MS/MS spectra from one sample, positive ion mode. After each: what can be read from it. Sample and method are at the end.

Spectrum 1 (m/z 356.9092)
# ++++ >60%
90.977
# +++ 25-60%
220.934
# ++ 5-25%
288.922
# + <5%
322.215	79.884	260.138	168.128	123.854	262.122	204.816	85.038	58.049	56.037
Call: No confident match or formula. Eluted at 244 s.

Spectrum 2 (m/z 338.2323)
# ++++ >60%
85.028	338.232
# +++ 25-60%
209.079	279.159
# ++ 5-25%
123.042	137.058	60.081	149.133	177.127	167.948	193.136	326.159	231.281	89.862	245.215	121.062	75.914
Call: Level 3: CAR 12:3 | C19H31NO4 | [M+H]+. Eluted at 225 s.
Fragment ions: 338.232 = C19H32NO4+ precursor; 279.159 = C16H23O4+ (loss of C3H9N); 177.127 = C12H17O+; 149.133 = C11H17+; 85.028 = C4H5O2+; 60.081 = C3H10N+

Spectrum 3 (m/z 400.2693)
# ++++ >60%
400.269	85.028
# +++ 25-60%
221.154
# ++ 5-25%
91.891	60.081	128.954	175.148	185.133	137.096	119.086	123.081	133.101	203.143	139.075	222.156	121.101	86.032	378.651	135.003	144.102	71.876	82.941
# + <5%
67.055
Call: Lipid: CAR 14:2;O2 (C21H37NO6, [M+H]+). The places of the oxygens and of any double bond are not determined. Eluted at 220 s.
Fragment ions: 400.269 = C21H38NO6+ precursor; 221.154 = C14H21O2+; 203.143 = C14H19O+; 185.133 = C14H17+; 175.148 = C13H19+; 144.102 = C7H14NO2+; 139.075 = C8H11O2+; 137.096 = C9H13O+; 133.101 = C10H13+; 123.081 = C8H11O+; 121.101 = C9H13+; 119.086 = C9H11+; 85.028 = C4H5O2+; 67.055 = C5H7+; 60.081 = C3H10N+

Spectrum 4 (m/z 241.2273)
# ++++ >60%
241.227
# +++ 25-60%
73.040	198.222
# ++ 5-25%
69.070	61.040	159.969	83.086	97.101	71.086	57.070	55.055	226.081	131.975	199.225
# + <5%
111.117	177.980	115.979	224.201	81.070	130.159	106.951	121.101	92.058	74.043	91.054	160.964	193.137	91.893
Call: Likely formula C14H28N2O ([M+H]+, ion C14H29N2O+). (p = 0.89). Eluted at 269 s.
Structure candidates for C14H28N2O [M+H]+, most likely first: 5,5-dipentyl-1,3-diazinan-2-one, CCCCCC1(CCCCC)CNC(=O)NC1: 8%; 4-undecylimidazolidin-2-one, CCCCCCCCCCCC1CNC(=O)N1: 8%; none of these: 84%
Fragment ions: 241.227 = C14H29N2O+ precursor; 198.222 = C13H28N+ (loss of HNCO); 111.117 = C8H15+; 97.101 = C7H13+; 83.086 = C6H11+; 73.040 = C2H5N2O+; 71.086 = C5H11+; 69.070 = C5H9+; 57.070 = C4H9+; 55.055 = C4H7+

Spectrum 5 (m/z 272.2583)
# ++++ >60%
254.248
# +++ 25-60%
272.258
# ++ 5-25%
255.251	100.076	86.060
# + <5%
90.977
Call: Likely formula C16H33NO2 ([M+H]+, ion C16H34NO2+). (p = 0.81). Eluted at 260 s.
Structure candidates for C16H33NO2 [M+H]+, most likely first: CCCCCCCCCCCCN1CCOC(O)C1 (in silico): 11%; none of these: 89%
Fragment ions: 272.258 = C16H34NO2+ precursor; 254.248 = C16H32NO+ (loss of H2O); 100.076 = C5H10NO+; 86.060 = C4H8NO+

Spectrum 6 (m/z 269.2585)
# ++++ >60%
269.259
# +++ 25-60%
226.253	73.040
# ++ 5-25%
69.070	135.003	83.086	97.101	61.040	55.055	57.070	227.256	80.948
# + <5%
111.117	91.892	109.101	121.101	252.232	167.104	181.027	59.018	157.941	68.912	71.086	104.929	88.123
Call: Ion formula probably C16H33N2O+. (p = 0.62). Eluted at 298 s.
Fragment ions: 269.259 = C16H33N2O+ precursor; 252.232 = C16H30NO+ (loss of NH3); 226.253 = C15H32N+ (loss of HNCO); 121.101 = C9H13+; 111.117 = C8H15+; 109.101 = C8H13+; 97.101 = C7H13+; 83.086 = C6H11+; 73.040 = C2H5N2O+; 71.086 = C5H11+; 69.070 = C5H9+; 57.070 = C4H9+; 55.055 = C4H7+

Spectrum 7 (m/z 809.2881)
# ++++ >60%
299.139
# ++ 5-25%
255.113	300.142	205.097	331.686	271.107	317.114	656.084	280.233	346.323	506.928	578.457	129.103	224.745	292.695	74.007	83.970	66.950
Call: No confident match or formula. Eluted at 246 s.

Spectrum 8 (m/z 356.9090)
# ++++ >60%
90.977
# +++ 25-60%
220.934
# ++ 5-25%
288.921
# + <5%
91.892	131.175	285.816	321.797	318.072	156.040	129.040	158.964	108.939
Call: No annotation. Eluted at 259 s.

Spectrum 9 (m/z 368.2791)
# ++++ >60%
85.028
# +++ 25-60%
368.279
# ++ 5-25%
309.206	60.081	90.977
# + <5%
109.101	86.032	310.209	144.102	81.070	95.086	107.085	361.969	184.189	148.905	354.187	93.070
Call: [M+H]+ of CAR 14:2, C21H37NO4 (rule-based lipid annotation). Double-bond position and branching are not determined. Eluted at 279 s.
Fragment ions: 368.279 = C21H38NO4+ precursor; 309.206 = C18H29O4+ (loss of C3H9N); 109.101 = C8H13+; 85.028 = C4H5O2+; 60.081 = C3H10N+

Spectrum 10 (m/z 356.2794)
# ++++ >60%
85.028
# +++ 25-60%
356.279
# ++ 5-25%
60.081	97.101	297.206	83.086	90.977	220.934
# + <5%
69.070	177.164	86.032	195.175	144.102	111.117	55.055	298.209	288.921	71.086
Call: CAR 13:1, C20H37NO4, [M+H]+; acylcarnitine by its class-specific fragments. Eluted at 269 s.
Fragment ions: 356.279 = C20H38NO4+ precursor; 297.206 = C17H29O4+ (loss of C3H9N); 177.164 = C13H21+; 97.101 = C7H13+; 85.028 = C4H5O2+; 83.086 = C6H11+; 69.070 = C5H9+; 60.081 = C3H10N+

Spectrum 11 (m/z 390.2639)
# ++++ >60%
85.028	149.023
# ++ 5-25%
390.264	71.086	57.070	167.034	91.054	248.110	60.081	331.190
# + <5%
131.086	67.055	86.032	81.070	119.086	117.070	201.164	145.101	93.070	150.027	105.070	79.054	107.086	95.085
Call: Composition C23H36NO4+; not identified further. Likely class: Fatty Acyls. (p = 0.99). Eluted at 270 s.
Fragment ions: 390.264 = C23H36NO4+ precursor; 331.190 = C20H27O4+ (loss of C3H9N); 167.034 = C8H7O4+; 149.023 = C8H5O3+; 131.086 = C10H11+; 91.054 = C7H7+; 85.028 = C4H5O2+; 81.070 = C6H9+; 71.086 = C5H11+; 67.055 = C5H7+; 60.081 = C3H10N+; 57.070 = C4H9+

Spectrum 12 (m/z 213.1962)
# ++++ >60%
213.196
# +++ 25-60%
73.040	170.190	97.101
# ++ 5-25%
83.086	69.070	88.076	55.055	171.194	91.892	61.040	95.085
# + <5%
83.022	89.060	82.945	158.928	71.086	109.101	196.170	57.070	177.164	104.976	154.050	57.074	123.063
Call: Likely formula C12H24N2O ([M+H]+, ion C12H25N2O+). (p = 0.93). Eluted at 237 s.
Structure candidates for C12H24N2O [M+H]+, most likely first: C=CCCCCCCCCCNC(N)=O (in silico): 20%; 5-nonyl-4,5-dihydro-1,3-oxazol-2-amine, CCCCCCCCCC1CN=C(N)O1: 5%; none of these: 75%
Fragment ions: 213.196 = C12H25N2O+ precursor; 196.170 = C12H22NO+ (loss of NH3); 170.190 = C11H24N+ (loss of HNCO); 109.101 = C8H13+; 97.101 = C7H13+; 95.085 = C7H11+; 88.076 = C4H10NO+; 83.086 = C6H11+; 73.040 = C2H5N2O+; 71.086 = C5H11+; 69.070 = C5H9+; 57.070 = C4H9+; 55.055 = C4H7+

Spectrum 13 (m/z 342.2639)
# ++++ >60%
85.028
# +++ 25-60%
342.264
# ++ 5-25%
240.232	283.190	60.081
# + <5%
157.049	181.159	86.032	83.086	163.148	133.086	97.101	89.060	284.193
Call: Lipid: CAR 12:1 (C19H35NO4, [M+H]+). Double-bond position and branching are not determined. Eluted at 255 s.
Fragment ions: 342.264 = C19H36NO4+ precursor; 283.190 = C16H27O4+ (loss of C3H9N); 240.232 = C15H30NO+; 181.159 = C12H21O+; 157.049 = C7H9O4+; 85.028 = C4H5O2+; 60.081 = C3H10N+

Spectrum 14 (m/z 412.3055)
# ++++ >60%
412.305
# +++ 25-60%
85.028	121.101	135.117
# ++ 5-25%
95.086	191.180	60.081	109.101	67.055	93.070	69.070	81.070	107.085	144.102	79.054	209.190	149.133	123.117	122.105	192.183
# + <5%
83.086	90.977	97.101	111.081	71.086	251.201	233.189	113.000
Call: acylcarnitine; CAR 16:2;O; C23H41NO5; [M+H]+. Only the carbons, unsaturation and extra oxygens of the chain are known. Eluted at 280 s.
Fragment ions: 412.305 = C23H42NO5+ precursor; 251.201 = C16H27O2+; 233.189 = C16H25O+; 209.190 = C14H25O+; 191.180 = C14H23+; 149.133 = C11H17+; 144.102 = C7H14NO2+; 135.117 = C10H15+; 123.117 = C9H15+; 121.101 = C9H13+; 111.081 = C7H11O+; 109.101 = C8H13+; 107.085 = C8H11+; 97.101 = C7H13+; 95.086 = C7H11+; 93.070 = C7H9+; 85.028 = C4H5O2+; 83.086 = C6H11+; 81.070 = C6H9+; 79.054 = C6H7+; 71.086 = C5H11+; 69.070 = C5H9+; 67.055 = C5H7+; 60.081 = C3H10N+

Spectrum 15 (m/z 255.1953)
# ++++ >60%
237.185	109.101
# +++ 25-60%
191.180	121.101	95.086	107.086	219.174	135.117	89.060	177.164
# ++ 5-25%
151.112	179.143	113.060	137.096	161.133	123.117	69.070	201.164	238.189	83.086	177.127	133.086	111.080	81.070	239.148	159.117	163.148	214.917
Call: Composition C15H27O3+; not identified further. (p = 1.00). Eluted at 274 s.
Fragment ions: 237.185 = C15H25O2+ (loss of H2O); 219.174 = C15H23O+ (loss of 2 H2O); 201.164 = C15H21+ (loss of 3 H2O); 191.180 = C14H23+ (loss of CH2O2 + H2O); 179.143 = C12H19O+ (loss of C3H8O2); 177.164 = C13H21+ (loss of C2H6O3); 177.127 = C12H17O+ (loss of C3H10O2); 163.148 = C12H19+ (loss of C3H8O3); 161.133 = C12H17+ (loss of C3H10O3); 159.117 = C12H15+ (loss of C3H12O3); 151.112 = C10H15O+; 137.096 = C9H13O+; 135.117 = C10H15+; 123.117 = C9H15+; 121.101 = C9H13+; 113.060 = C6H9O2+; 111.080 = C7H11O+; 109.101 = C8H13+; 107.086 = C8H11+; 95.086 = C7H11+; 83.086 = C6H11+; 81.070 = C6H9+; 69.070 = C5H9+

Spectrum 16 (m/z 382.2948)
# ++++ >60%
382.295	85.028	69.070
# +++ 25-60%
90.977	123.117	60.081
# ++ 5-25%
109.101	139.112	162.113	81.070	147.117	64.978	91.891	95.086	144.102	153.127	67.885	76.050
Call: Composition C22H40NO4+; not identified further. (p = 1.00). Eluted at 272 s.
Fragment ions: 382.295 = C22H40NO4+ precursor; 162.113 = C7H16NO3+; 153.127 = C10H17O+; 147.117 = C11H15+; 144.102 = C7H14NO2+; 139.112 = C9H15O+; 123.117 = C9H15+; 109.101 = C8H13+; 95.086 = C7H11+; 85.028 = C4H5O2+; 81.070 = C6H9+; 69.070 = C5H9+; 60.081 = C3H10N+

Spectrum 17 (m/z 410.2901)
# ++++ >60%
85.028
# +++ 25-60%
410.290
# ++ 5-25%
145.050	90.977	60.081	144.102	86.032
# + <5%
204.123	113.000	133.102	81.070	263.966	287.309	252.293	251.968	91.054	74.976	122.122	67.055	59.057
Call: Level 3: CAR 16:3;O | C23H39NO5 | [M+H]+. Only the carbons, unsaturation and extra oxygens of the chain are known. Eluted at 262 s.
Fragment ions: 410.290 = C23H40NO5+ precursor; 204.123 = C9H18NO4+; 145.050 = C6H9O4+; 144.102 = C7H14NO2+; 85.028 = C4H5O2+; 60.081 = C3H10N+

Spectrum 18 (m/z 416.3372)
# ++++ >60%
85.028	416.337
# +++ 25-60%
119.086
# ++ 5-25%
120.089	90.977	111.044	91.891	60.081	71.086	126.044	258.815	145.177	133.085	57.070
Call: Fragments are those of a acylcarnitine. Mass fits CAR 16:0;O, C23H45NO5, as [M+H]+. Only the carbons, unsaturation and extra oxygens of the chain are known. Eluted at 296 s.
Fragment ions: 416.337 = C23H46NO5+ precursor; 119.086 = C9H11+; 111.044 = C6H7O2+; 85.028 = C4H5O2+; 71.086 = C5H11+; 60.081 = C3H10N+; 57.070 = C4H9+

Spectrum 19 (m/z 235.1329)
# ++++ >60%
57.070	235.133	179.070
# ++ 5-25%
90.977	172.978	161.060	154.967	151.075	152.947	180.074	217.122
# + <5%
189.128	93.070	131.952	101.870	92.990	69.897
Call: Likely formula C14H18O3 ([M+H]+, ion C14H19O3+). (p = 0.96). Eluted at 280 s.
Structure candidates for C14H18O3 [M+H]+, most likely first: 7-tert-butyl-5,8-dihydroxy-3,4-dihydro-2H-naphthalen-1-one, CC(C)(C)c1cc(O)c2c(c1O)C(=O)CCC2: 9%; 1-(3-acetyl-5-tert-butyl-2-hydroxyphenyl)ethanone, CC(=O)c1cc(C(C)(C)C)cc(C(C)=O)c1O: 4%; CC(C)(C)c1cc(C(=O)O)c(O)c2c1CCC2: 4%; none of these: 83%
Fragment ions: 235.133 = C14H19O3+ precursor; 217.122 = C14H17O2+ (loss of H2O); 189.128 = C13H17O+ (loss of CH2O2); 179.070 = C10H11O3+ (loss of C4H8); 161.060 = C10H9O2+ (loss of C4H10O); 151.075 = C9H11O2+ (loss of C5H8O); 93.070 = C7H9+; 57.070 = C4H9+

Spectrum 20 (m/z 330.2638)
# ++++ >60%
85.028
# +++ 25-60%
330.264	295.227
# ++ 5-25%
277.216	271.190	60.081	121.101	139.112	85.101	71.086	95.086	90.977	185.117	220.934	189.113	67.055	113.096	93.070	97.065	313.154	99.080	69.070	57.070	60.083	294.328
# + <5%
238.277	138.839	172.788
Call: [M+H]+ of CAR 11:0, C18H35NO4 (rule-based lipid annotation). Eluted at 250 s.
Fragment ions: 330.264 = C18H36NO4+ precursor; 295.227 = C18H31O3+ (loss of H2O + NH3); 277.216 = C18H29O2+ (loss of 2 H2O + NH3); 271.190 = C15H27O4+ (loss of C3H9N); 189.113 = C9H17O4+; 185.117 = C10H17O3+; 139.112 = C9H15O+; 121.101 = C9H13+; 113.096 = C7H13O+; 99.080 = C6H11O+; 97.065 = C6H9O+; 95.086 = C7H11+; 93.070 = C7H9+; 85.101 = C6H13+; 85.028 = C4H5O2+; 71.086 = C5H11+; 69.070 = C5H9+; 67.055 = C5H7+; 60.081 = C3H10N+; 57.070 = C4H9+

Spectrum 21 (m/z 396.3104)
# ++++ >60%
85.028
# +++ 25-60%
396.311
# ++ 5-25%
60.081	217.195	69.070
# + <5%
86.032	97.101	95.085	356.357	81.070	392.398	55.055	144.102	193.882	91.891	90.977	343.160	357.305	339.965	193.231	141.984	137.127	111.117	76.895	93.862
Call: Composition C23H42NO4+; not identified further. Likely class: Fatty Acyls. (p = 1.00). Eluted at 291 s.
Fragment ions: 396.311 = C23H42NO4+ precursor; 217.195 = C16H25+; 85.028 = C4H5O2+; 69.070 = C5H9+; 60.081 = C3H10N+

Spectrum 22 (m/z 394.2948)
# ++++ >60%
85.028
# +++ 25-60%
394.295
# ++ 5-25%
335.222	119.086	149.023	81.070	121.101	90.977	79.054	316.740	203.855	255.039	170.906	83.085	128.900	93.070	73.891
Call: Composition C23H40NO4+; not identified further. (p = 1.00). Eluted at 299 s.
Fragment ions: 394.295 = C23H40NO4+ precursor; 335.222 = C20H31O4+ (loss of C3H9N); 149.023 = C8H5O3+; 121.101 = C9H13+; 119.086 = C9H11+; 93.070 = C7H9+; 85.028 = C4H5O2+; 83.085 = C6H11+; 81.070 = C6H9+; 79.054 = C6H7+

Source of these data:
Source: Homo sapiens
MS platform: Q Exactive
Study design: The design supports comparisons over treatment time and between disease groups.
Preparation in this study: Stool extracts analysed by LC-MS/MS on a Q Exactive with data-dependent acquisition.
Time: week 0
Material: feces
Clinical group: Crohn's disease
Project: Untargeted Metabolomics Samples UCSD
Keywords: untargeted metabolomics, LCMS
Repository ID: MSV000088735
